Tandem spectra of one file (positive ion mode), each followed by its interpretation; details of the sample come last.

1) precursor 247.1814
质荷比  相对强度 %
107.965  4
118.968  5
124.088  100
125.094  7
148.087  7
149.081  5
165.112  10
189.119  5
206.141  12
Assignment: Level 3: C15H22N2O | [M+H]+ | CC(=O)NCCCCNCC=Cc1ccccc1 or isomer. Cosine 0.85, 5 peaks. Elutes at 6.6 min.

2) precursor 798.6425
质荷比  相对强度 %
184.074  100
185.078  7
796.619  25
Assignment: ether phosphatidylcholine; PC O-38:3; C46H88NO7P; [M+H]+. Elutes at 5.8 min.

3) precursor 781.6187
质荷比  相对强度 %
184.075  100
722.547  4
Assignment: Composition C43H87N2NaO6P+; not identified further. Elutes at 5.6 min.

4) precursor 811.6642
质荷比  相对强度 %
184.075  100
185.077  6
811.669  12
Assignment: Lipid SM 42:3;O2 (C47H91N2O6P, [M+H]+); chains and positions are not fixed. Elutes at 5.6 min.

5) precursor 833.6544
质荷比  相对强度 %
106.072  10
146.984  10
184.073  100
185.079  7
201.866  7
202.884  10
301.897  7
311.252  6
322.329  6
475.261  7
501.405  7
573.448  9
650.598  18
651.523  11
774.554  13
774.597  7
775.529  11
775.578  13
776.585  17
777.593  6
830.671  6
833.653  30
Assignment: Composition C47H91N2NaO6P+; not identified further. Class: Sphingolipids. This ion alone may not settle the call. Elutes at 5.6 min.

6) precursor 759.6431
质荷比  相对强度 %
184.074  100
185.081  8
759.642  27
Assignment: C43H88N2O6P+; most likely C43H87N2O6P as [M+H]+. No structure assigned. Class: Sphingolipids. Elutes at 4.9 min.

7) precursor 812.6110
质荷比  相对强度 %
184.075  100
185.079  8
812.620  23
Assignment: Lipid PC 38:3 (C46H86NO8P, [M+H]+); chains and positions are not fixed. Elutes at 5.3 min.

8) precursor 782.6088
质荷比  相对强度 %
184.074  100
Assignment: Tentative composition C45H85NO7P+. Elutes at 5.7 min.

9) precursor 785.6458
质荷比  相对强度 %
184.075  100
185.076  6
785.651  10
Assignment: Lipid SM 40:2;O2 (C45H89N2O6P, [M+H]+); chains and positions are not fixed. Elutes at 5.3 min.

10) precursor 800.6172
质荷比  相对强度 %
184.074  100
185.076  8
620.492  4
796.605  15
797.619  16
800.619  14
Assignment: Composition C45H87NO8P+; not identified further. Class: Glycerophospholipids. Elutes at 6.1 min.

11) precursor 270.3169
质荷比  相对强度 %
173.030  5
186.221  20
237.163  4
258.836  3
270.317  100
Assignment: Composition C18H40N+; not identified further. Class: Organonitrogen compounds. Elutes at 4.1 min.

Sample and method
Source: Homo sapiens
MS platform: maXis
Preparation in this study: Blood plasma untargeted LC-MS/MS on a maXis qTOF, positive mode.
Clinical group: before antibiotics
Method: LC-MS/MS positive mode maXis
Material: blood plasma
Treatment: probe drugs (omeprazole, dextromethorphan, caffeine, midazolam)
Time: 000 min after dosing
Title: INN - Drug Metabolism Blood
Tags: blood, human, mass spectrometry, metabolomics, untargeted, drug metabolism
